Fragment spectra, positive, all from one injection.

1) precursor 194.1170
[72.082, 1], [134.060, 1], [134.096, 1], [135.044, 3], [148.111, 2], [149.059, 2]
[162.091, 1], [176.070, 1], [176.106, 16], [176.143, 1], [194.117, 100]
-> Likely formula C11H15NO2 ([M+H]+, ion C11H16NO2+). tR 36 s.
Fragment ions: m/z 194.117 C11H16NO2+ (precursor); m/z 176.106 C11H14NO+; m/z 162.091 C10H12NO+; m/z 149.059 C9H9O2+; m/z 148.111 C10H14N+; m/z 135.044 C8H7O2+; m/z 134.096 C9H12N+; m/z 134.060 C8H8NO+

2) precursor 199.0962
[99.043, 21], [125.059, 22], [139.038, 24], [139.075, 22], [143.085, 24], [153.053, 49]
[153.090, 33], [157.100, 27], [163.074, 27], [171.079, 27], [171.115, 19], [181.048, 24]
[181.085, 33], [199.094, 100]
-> Composition C10H15O4+; not identified further. tR 72 s.
Fragment ions: m/z 199.094 C10H15O4+ (precursor); m/z 181.085 C10H13O3+; m/z 153.090 C9H13O2+; m/z 153.053 C8H9O3+; m/z 139.075 C8H11O2+; m/z 139.038 C7H7O3+; m/z 125.059 C7H9O2+; m/z 99.043 C5H7O2+

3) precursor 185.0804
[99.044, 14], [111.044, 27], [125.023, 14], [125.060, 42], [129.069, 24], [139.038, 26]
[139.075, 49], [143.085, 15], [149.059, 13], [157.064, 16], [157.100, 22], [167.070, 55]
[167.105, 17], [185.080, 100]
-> Likely formula C9H12O4 ([M+H]+, ion C9H13O4+). tR 87 s.
Fragment ions: m/z 185.080 C9H13O4+ (precursor); m/z 167.070 C9H11O3+; m/z 149.059 C9H9O2+; m/z 139.075 C8H11O2+; m/z 139.038 C7H7O3+; m/z 125.060 C7H9O2+; m/z 125.023 C6H5O3+; m/z 111.044 C6H7O2+; m/z 99.044 C5H7O2+

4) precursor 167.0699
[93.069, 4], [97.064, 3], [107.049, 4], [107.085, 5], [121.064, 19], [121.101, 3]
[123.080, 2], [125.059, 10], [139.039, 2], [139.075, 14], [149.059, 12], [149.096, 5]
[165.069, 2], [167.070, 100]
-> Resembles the [M+H-H2O]+ spectrum of 3,4-dihydroxyphenylglycol (OCC(O)c1ccc(O)c(O)c1, m/z 153.0546); the precursor differs by +CH2. That gives C9H11O3+. Likely change: one more CH2 (methylated form or homolog). Treat the relationship as a lead only. tR 112 s.
Fragment ions: m/z 167.070 C9H11O3+ (precursor); m/z 149.059 C9H9O2+; m/z 139.075 C8H11O2+; m/z 139.039 C7H7O3+; m/z 125.059 C7H9O2+; m/z 121.064 C8H9O+; m/z 107.049 C7H7O+; m/z 97.064 C6H9O+; m/z 93.069 C7H9+

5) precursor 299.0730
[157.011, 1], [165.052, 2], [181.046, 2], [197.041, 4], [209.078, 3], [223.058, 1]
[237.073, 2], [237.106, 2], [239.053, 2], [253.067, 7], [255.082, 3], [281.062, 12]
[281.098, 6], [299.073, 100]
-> Likely formula C11H16O8 ([M+Na]+, ion C11H16NaO8+). tR 122 s.
Fragment ions: m/z 299.073 C11H16NaO8+ (precursor); m/z 281.062 C11H14NaO7+; m/z 253.067 C10H14NaO6+; m/z 239.053 C11H11O6+; m/z 237.073 C10H14NaO5+; m/z 209.078 C9H14NaO4+; m/z 197.041 C7H10NaO5+; m/z 181.046 C7H10NaO4+; m/z 165.052 C7H10NaO3+; m/z 157.011 C4H6NaO5+

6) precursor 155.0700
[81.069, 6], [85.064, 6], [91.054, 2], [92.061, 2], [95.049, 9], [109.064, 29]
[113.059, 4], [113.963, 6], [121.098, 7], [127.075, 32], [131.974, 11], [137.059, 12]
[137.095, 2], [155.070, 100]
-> Composition C8H11O3+; not identified further. tR 123 s.
Fragment ions: m/z 155.070 C8H11O3+ (precursor); m/z 137.059 C8H9O2+; m/z 127.075 C7H11O2+; m/z 113.059 C6H9O2+; m/z 109.064 C7H9O+; m/z 95.049 C6H7O+; m/z 91.054 C7H7+; m/z 85.064 C5H9O+; m/z 81.069 C6H9+

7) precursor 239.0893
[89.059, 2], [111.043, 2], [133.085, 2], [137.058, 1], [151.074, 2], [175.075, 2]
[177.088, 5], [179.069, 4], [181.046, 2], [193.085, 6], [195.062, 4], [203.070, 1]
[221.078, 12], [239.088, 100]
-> Likely formula C10H16O5 ([M+Na]+, ion C10H16NaO5+). tR 137 s.
Fragment ions: m/z 239.088 C10H16NaO5+ (precursor); m/z 221.078 C10H14NaO4+; m/z 195.062 C8H12NaO4+; m/z 181.046 C7H10NaO4+; m/z 179.069 C10H11O3+; m/z 177.088 C9H14NaO2+; m/z 151.074 C9H11O2+; m/z 133.085 C6H13O3+; m/z 111.043 C6H7O2+; m/z 89.059 C4H9O2+

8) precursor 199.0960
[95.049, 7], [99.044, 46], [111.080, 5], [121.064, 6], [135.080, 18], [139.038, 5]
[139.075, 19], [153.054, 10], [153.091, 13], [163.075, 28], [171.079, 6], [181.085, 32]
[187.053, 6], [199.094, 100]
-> Likely formula C10H14O4 ([M+H]+, ion C10H15O4+). tR 137 s.
Fragment ions: m/z 199.094 C10H15O4+ (precursor); m/z 181.085 C10H13O3+; m/z 163.075 C10H11O2+; m/z 153.091 C9H13O2+; m/z 153.054 C8H9O3+; m/z 139.075 C8H11O2+; m/z 139.038 C7H7O3+; m/z 135.080 C9H11O+; m/z 121.064 C8H9O+; m/z 111.080 C7H11O+; m/z 99.044 C5H7O2+; m/z 95.049 C6H7O+
Possible structures for C10H14O4 [M+H]+ (probability): 1-(2-methyl-5-oxooxolan-2-yl)pentane-1,4-dione, CC(=O)CCC(=O)C1(C)CCC(=O)O1 (0.20); not listed (0.80)

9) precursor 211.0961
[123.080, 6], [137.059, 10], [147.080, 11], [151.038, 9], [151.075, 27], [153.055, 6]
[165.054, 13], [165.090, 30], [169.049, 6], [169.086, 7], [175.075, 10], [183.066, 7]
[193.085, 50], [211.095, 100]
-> Likely formula C11H14O4 ([M+H]+, ion C11H15O4+). tR 174 s.
Fragment ions: m/z 211.095 C11H15O4+ (precursor); m/z 193.085 C11H13O3+; m/z 175.075 C11H11O2+; m/z 169.086 C9H13O3+; m/z 169.049 C8H9O4+; m/z 165.090 C10H13O2+; m/z 165.054 C9H9O3+; m/z 153.055 C8H9O3+; m/z 151.075 C9H11O2+; m/z 151.038 C8H7O3+; m/z 147.080 C10H11O+; m/z 137.059 C8H9O2+; m/z 123.080 C8H11O+

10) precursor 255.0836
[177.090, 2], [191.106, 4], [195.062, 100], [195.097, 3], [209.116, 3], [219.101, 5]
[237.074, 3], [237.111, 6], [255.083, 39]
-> Likely formula C10H16O6 ([M+Na]+, ion C10H16NaO6+). tR 211 s.
Fragment ions: m/z 255.083 C10H16NaO6+ (precursor); m/z 195.062 C8H12NaO4+
Possible structures for C10H16O6 [M+Na]+ (probability): 4-acetyloxyoctanedioic acid, CC(=O)OC(CCCC(=O)O)CCC(=O)O (0.09); 3-(2-acetyloxypropan-2-yl)pentanedioic acid, CC(=O)OC(C)(C)C(CC(=O)O)CC(=O)O (0.04); not listed (0.87)

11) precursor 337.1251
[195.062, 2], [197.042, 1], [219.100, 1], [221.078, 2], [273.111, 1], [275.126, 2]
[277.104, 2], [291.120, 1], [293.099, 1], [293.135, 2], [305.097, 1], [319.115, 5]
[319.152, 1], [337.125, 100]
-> Likely formula C15H22O7 ([M+Na]+, ion C15H22NaO7+). tR 233 s.
Fragment ions: m/z 337.125 C15H22NaO7+ (precursor); m/z 319.115 C15H20NaO6+; m/z 293.135 C14H22NaO5+; m/z 277.104 C13H18NaO5+; m/z 221.078 C10H14NaO4+; m/z 219.100 C13H15O3+; m/z 197.042 C7H10NaO5+; m/z 195.062 C8H12NaO4+

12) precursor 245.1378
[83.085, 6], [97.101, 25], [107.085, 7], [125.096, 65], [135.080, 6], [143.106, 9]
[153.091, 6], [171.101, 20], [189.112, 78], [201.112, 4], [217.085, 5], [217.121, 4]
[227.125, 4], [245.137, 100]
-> Composition C12H21O5+; not identified further. tR 260 s.
Fragment ions: m/z 245.137 C12H21O5+ (precursor); m/z 201.112 C10H17O4+; m/z 189.112 C9H17O4+; m/z 171.101 C9H15O3+; m/z 153.091 C9H13O2+; m/z 143.106 C8H15O2+; m/z 135.080 C9H11O+; m/z 125.096 C8H13O+; m/z 107.085 C8H11+; m/z 97.101 C7H13+; m/z 83.085 C6H11+

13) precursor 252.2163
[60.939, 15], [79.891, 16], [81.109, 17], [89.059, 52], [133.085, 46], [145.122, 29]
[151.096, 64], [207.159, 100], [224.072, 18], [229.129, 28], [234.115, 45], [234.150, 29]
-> Likely formula C12H26O4 ([M+NH4]+, ion C12H30NO4+). tR 287 s.
Fragment ions: m/z 207.159 C10H23O4+; m/z 151.096 C6H15O4+; m/z 133.085 C6H13O3+; m/z 89.059 C4H9O2+

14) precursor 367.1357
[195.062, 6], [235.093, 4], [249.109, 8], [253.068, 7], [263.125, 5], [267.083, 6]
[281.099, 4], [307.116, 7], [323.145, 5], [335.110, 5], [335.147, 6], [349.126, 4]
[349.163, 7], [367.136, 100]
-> Composition C16H24NaO8+; not identified further. tR 295 s.
Fragment ions: m/z 367.136 C16H24NaO8+ (precursor); m/z 323.145 C15H24NaO6+; m/z 307.116 C16H19O6+; m/z 281.099 C12H18NaO6+; m/z 267.083 C11H16NaO6+; m/z 263.125 C13H20NaO4+; m/z 253.068 C10H14NaO6+; m/z 249.109 C12H18NaO4+; m/z 235.093 C11H16NaO4+; m/z 195.062 C8H12NaO4+

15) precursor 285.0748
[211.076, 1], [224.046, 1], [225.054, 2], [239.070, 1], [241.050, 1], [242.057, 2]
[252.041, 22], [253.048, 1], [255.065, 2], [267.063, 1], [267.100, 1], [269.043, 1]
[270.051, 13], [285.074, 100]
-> Likely formula C16H12O5 ([M+H]+, ion C16H13O5+). tR 336 s.
Fragment ions: m/z 285.074 C16H13O5+ (precursor); m/z 270.051 C15H10O5+•; m/z 267.063 C16H11O4+; m/z 255.065 C15H11O4+; m/z 253.048 C15H9O4+; m/z 252.041 C15H8O4+•; m/z 239.070 C15H11O3+; m/z 225.054 C14H9O3+

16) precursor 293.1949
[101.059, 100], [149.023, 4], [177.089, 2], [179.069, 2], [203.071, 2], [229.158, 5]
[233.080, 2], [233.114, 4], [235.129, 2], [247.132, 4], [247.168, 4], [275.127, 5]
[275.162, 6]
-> Composition C14H29O6+; not identified further. tR 338 s.
Fragment ions: m/z 101.059 C5H9O2+

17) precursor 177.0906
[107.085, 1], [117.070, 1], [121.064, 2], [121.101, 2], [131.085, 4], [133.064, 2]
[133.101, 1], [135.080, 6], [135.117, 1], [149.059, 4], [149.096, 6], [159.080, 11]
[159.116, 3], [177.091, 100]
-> Composition C11H13O2+; not identified further. tR 338 s.
Fragment ions: m/z 177.091 C11H13O2+ (precursor); m/z 159.080 C11H11O+; m/z 149.096 C10H13O+; m/z 149.059 C9H9O2+; m/z 135.080 C9H11O+; m/z 133.101 C10H13+; m/z 133.064 C9H9O+; m/z 131.085 C10H11+; m/z 121.101 C9H13+; m/z 121.064 C8H9O+; m/z 117.070 C9H9+; m/z 107.085 C8H11+

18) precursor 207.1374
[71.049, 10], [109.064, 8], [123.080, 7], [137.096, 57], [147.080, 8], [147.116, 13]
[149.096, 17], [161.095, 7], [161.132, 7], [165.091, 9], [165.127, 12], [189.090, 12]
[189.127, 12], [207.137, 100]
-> Composition C13H19O2+; not identified further. tR 343 s.
Fragment ions: m/z 207.137 C13H19O2+ (precursor); m/z 189.127 C13H17O+; m/z 165.127 C11H17O+; m/z 165.091 C10H13O2+; m/z 161.132 C12H17+; m/z 161.095 C11H13O+; m/z 149.096 C10H13O+; m/z 147.116 C11H15+; m/z 147.080 C10H11O+; m/z 137.096 C9H13O+; m/z 123.080 C8H11O+; m/z 109.064 C7H9O+; m/z 71.049 C4H7O+

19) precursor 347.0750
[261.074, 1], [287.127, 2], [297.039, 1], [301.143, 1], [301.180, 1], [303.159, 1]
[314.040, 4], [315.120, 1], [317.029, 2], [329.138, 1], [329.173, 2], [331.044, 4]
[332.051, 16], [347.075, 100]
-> Likely formula C17H14O8 ([M+H]+, ion C17H15O8+). Class: Flavonoids. tR 354 s.
Fragment ions: m/z 347.075 C17H15O8+ (precursor); m/z 332.051 C16H12O8+•; m/z 331.044 C16H11O8+; m/z 317.029 C15H9O8+; m/z 314.040 C16H10O7+•
Possible structures for C17H14O8 [M+H]+ (probability): Axillarin, COc1c(O)cc2oc(-c3ccc(O)c(O)c3)c(OC)c(=O)c2c1O (0.14); 3',4',5,7-Tetrahydroxy-3,8-dimethoxyflavone, COc1c(-c2ccc(O)c(O)c2)oc2c(OC)c(O)cc(O)c2c1=O (0.05); not listed (0.81)

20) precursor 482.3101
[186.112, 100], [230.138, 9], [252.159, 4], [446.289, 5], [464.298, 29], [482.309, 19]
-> Composition C26H44NO7+; not identified further. tR 372 s.
Fragment ions: m/z 482.309 C26H44NO7+ (precursor); m/z 464.298 C26H42NO6+; m/z 446.289 C26H40NO5+; m/z 230.138 C11H20NO4+; m/z 186.112 C9H16NO3+

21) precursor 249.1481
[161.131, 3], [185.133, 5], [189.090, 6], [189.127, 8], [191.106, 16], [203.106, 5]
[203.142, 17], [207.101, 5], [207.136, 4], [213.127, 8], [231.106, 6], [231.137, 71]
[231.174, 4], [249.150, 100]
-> C15H20O3, [M+H]+: Terrecyclic Acid or an isomer (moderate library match). C=C1C(=O)CC2C3CCC(C(=O)O)C12CC3(C)C Alternative with the same formula: parthenolide (C=C1C(=O)OC2C1CCC(C)=CCCC1(C)OC21). Compound class: Lipids and lipid-like molecules > Prenol lipids. tR 395 s.
Fragment ions: m/z 249.150 C15H21O3+ (precursor); m/z 231.137 C15H19O2+; m/z 213.127 C15H17O+; m/z 207.136 C13H19O2+; m/z 203.142 C14H19O+; m/z 189.127 C13H17O+; m/z 185.133 C14H17+; m/z 161.131 C12H17+

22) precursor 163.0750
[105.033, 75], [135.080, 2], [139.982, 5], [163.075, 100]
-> Composition C10H11O2+; not identified further. tR 397 s.
Fragment ions: m/z 163.075 C10H11O2+ (precursor); m/z 105.033 C7H5O+

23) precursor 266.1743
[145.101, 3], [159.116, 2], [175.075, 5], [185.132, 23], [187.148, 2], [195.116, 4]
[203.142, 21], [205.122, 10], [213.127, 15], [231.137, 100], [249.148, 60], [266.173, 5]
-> Likely formula C15H20O3 ([M+NH4]+, ion C15H24NO3+). Class: Prenol lipids. tR 414 s.
Fragment ions: m/z 266.173 C15H24NO3+ (precursor); m/z 249.148 C15H21O3+; m/z 231.137 C15H19O2+; m/z 213.127 C15H17O+; m/z 205.122 C13H17O2+; m/z 203.142 C14H19O+; m/z 195.116 C15H15+; m/z 185.132 C14H17+

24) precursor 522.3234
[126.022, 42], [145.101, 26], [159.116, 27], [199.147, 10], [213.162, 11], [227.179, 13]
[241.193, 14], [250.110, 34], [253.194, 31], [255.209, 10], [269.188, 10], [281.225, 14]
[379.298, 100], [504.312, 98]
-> Level 3: related to the [M+H-2H2O]+ ion of Taurocholic acid, CC(CCC(=O)NCCS(=O)(=O)O)C1CCC2C3C(O)CC4CC(O)CCC4(C)C3CC(O)C12C, with +C3H6 (+42.0470 Da). Ion formula C29H48NO5S+. The link is tentative. tR 442 s.
Fragment ions: m/z 504.312 C29H46NO4S+; m/z 379.298 C27H39O+; m/z 269.188 C19H25O+; m/z 255.209 C19H27+; m/z 253.194 C19H25+; m/z 250.110 C10H20NO4S+; m/z 241.193 C18H25+; m/z 227.179 C17H23+; m/z 199.147 C15H19+; m/z 159.116 C12H15+; m/z 145.101 C11H13+; m/z 126.022 C2H8NO3S+

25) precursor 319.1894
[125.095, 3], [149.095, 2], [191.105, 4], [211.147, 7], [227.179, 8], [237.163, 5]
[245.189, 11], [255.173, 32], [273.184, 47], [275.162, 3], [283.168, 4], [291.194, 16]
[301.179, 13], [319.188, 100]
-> Composition C19H27O4+; not identified further. tR 444 s.
Fragment ions: m/z 319.188 C19H27O4+ (precursor); m/z 301.179 C19H25O3+; m/z 291.194 C18H27O3+; m/z 283.168 C19H23O2+; m/z 275.162 C17H23O3+; m/z 273.184 C18H25O2+; m/z 255.173 C18H23O+; m/z 245.189 C17H25O+; m/z 237.163 C18H21+; m/z 227.179 C17H23+; m/z 211.147 C16H19+; m/z 191.105 C12H15O2+; m/z 149.095 C10H13O+; m/z 125.095 C8H13O+

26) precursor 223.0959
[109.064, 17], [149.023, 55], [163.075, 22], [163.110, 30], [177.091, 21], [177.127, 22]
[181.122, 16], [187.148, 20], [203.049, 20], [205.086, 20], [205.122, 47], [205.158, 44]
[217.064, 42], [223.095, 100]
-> Likely formula C12H14O4 ([M+H]+, ion C12H15O4+). tR 466 s.
Fragment ions: m/z 223.095 C12H15O4+ (precursor); m/z 205.086 C12H13O3+; m/z 177.091 C11H13O2+; m/z 163.075 C10H11O2+; m/z 149.023 C8H5O3+; m/z 109.064 C7H9O+
Possible structures for C12H14O4 [M+H]+ (probability): Diethyl phthalate, CCOC(=O)c1ccccc1C(=O)OCC (0.08); Monobutyl phthalate, CCCCOC(=O)c1ccccc1C(=O)O (0.05); not listed (0.87)

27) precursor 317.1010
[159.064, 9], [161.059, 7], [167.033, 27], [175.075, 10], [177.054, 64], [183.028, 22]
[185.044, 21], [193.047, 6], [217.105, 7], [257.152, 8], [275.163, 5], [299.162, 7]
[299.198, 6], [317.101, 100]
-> Likely formula C17H16O6 ([M+H]+, ion C17H17O6+). tR 470 s.
Fragment ions: m/z 317.101 C17H17O6+ (precursor); m/z 185.044 C8H9O5+; m/z 183.028 C8H7O5+; m/z 177.054 C10H9O3+; m/z 175.075 C11H11O2+; m/z 167.033 C8H7O4+; m/z 161.059 C10H9O2+; m/z 159.064 C7H11O4+

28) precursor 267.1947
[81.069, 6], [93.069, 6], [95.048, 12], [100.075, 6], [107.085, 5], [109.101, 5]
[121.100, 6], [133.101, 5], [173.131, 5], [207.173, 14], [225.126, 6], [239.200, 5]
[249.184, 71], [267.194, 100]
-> Composition C16H27O3+; not identified further. tR 475 s.
Fragment ions: m/z 267.194 C16H27O3+ (precursor); m/z 249.184 C16H25O2+; m/z 239.200 C15H27O2+; m/z 207.173 C14H23O+; m/z 173.131 C13H17+; m/z 133.101 C10H13+; m/z 121.100 C9H13+; m/z 109.101 C8H13+; m/z 107.085 C8H11+; m/z 95.048 C6H7O+; m/z 93.069 C7H9+; m/z 81.069 C6H9+

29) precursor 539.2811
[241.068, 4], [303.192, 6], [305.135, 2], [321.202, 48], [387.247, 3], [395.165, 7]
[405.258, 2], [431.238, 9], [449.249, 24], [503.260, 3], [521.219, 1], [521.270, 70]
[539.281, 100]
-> Likely formula C26H44O10 ([M+Na]+, ion C26H44NaO10+). tR 481 s.
Fragment ions: m/z 539.281 C26H44NaO10+ (precursor); m/z 521.270 C26H42NaO9+; m/z 449.249 C23H38NaO7+; m/z 431.238 C23H36NaO6+; m/z 395.165 C18H28NaO8+; m/z 321.202 C17H30NaO4+; m/z 303.192 C17H28NaO3+; m/z 241.068 C9H14NaO6+

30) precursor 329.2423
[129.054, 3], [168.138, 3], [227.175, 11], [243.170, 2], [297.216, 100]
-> Composition C17H33N2O4+; not identified further. tR 485 s.
Fragment ions: m/z 297.216 C16H29N2O3+; m/z 227.175 C12H23N2O2+

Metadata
Source given for the study: environmental samples
Mass spectrometer: LTQ Orbitrap Elite
Study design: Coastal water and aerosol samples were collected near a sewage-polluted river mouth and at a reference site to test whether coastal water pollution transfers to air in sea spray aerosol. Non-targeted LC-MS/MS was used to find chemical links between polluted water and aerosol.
Sample metadata: material: sea spray aerosol on filter
Study: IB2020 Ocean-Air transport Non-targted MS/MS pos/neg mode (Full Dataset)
